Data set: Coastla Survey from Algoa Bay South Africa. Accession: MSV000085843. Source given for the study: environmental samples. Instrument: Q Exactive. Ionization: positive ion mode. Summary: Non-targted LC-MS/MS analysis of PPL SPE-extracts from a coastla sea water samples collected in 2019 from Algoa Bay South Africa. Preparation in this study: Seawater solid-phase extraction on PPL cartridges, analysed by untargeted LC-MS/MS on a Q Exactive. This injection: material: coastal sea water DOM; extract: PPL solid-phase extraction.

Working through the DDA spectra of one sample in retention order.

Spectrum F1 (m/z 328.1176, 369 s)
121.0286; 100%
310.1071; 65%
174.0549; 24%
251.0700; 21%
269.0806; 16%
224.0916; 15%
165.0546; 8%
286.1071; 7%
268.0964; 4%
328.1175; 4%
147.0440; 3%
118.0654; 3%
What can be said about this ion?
Likely formula C18H17NO5 ([M+H]+, ion C18H18NO5+).
Fragment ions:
- 328.1175 C18H18NO5+ (precursor)
- 310.1071 C18H16NO4+
- 286.1071 C16H16NO4+
- 269.0806 C16H13O4+
- 268.0964 C16H14NO3+
- 251.0700 C16H11O3+
- 224.0916 C11H14NO4+
- 174.0549 C10H8NO2+
- 165.0546 C9H9O3+
- 121.0286 C7H5O2+

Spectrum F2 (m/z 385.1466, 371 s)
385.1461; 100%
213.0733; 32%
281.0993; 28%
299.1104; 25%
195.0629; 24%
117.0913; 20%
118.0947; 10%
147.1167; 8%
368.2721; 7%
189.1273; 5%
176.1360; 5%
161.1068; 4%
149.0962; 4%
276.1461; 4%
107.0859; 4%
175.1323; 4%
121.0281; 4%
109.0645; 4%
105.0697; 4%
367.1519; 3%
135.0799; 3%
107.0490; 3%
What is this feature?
Likely formula C16H26O9 ([M+Na]+, ion C16H26NaO9+).
Ranked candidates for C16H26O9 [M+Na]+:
- CC(O)CC(=O)OC(C)CC(=O)OC(C)CC(=O)OC(C)CC(=O)O: 0.46
- CCC(O)C(=O)OC(CC)C(=O)OC(CC)C(=O)OC(CC)C(=O)O: 0.04
- something else: 0.50
Fragment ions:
- 385.1461 C16H26NaO9+ (precursor)
- 299.1104 C12H20NaO7+
- 281.0993 C12H18NaO6+
- 213.0733 C8H14NaO5+
- 195.0629 C8H12NaO4+
- 189.1273 C13H17O+
- 175.1323 C9H19O3+
- 149.0962 C10H13O+
- 147.1167 C11H15+
- 135.0799 C9H11O+
- 121.0281 C7H5O2+
- 117.0913 C6H13O2+
- 109.0645 C7H9O+
- 107.0859 C8H11+
- 107.0490 C7H7O+
- 105.0697 C8H9+

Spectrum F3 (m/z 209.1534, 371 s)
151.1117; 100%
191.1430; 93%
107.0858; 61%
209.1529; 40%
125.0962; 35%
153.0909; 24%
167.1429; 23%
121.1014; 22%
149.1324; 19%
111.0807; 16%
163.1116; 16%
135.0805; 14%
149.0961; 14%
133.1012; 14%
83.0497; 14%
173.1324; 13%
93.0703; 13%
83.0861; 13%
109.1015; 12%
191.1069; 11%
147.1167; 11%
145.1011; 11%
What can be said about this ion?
The ion is C13H21O2+.
Fragment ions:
- 209.1529 C13H21O2+ (precursor)
- 191.1430 C13H19O+
- 173.1324 C13H17+
- 167.1429 C11H19O+
- 163.1116 C11H15O+
- 153.0909 C9H13O2+
- 151.1117 C10H15O+
- 149.1324 C11H17+
- 149.0961 C10H13O+
- 147.1167 C11H15+
- 145.1011 C11H13+
- 135.0805 C9H11O+
- 133.1012 C10H13+
- 125.0962 C8H13O+
- 121.1014 C9H13+
- 111.0807 C7H11O+
- 109.1015 C8H13+
- 107.0858 C8H11+
- 93.0703 C7H9+
- 83.0861 C6H11+
- 83.0497 C5H7O+

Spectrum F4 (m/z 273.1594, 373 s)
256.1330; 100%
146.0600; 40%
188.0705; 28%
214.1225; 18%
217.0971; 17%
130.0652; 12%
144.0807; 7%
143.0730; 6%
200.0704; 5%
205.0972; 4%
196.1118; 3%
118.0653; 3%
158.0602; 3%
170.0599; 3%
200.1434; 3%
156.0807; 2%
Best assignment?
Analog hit: a known compound | O=C(O)CNCc1c[nH]c2ccccc12 | [M+H]+ | delta +68.0626 | +C5H8. So [M+H]+ of C16H20N2O2. Treat the relationship as a lead only.
Fragment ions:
- 256.1330 C16H18NO2+
- 214.1225 C14H16NO+
- 205.0972 C11H13N2O2+
- 200.1434 C14H18N+
- 188.0705 C11H10NO2+
- 170.0599 C11H8NO+
- 146.0600 C9H8NO+
- 144.0807 C10H10N+
- 130.0652 C9H8N+
- 118.0653 C8H8N+

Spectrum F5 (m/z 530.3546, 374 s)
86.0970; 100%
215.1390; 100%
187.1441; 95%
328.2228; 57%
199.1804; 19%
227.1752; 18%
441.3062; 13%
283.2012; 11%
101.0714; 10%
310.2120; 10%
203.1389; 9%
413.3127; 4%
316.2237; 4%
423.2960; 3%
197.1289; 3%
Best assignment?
Likely formula C25H47N5O7 ([M+H]+, ion C25H48N5O7+). Likely class: Carboxylic acids and derivatives.
Fragment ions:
- 413.3127 C21H41N4O4+
- 328.2228 C16H30N3O4+
- 316.2237 C15H30N3O4+
- 310.2120 C16H28N3O3+
- 283.2012 C15H27N2O3+
- 227.1752 C12H23N2O2+
- 215.1390 C10H19N2O3+
- 203.1389 C9H19N2O3+
- 199.1804 C11H23N2O+
- 187.1441 C9H19N2O2+
- 101.0714 C4H9N2O+
- 86.0970 C5H12N+
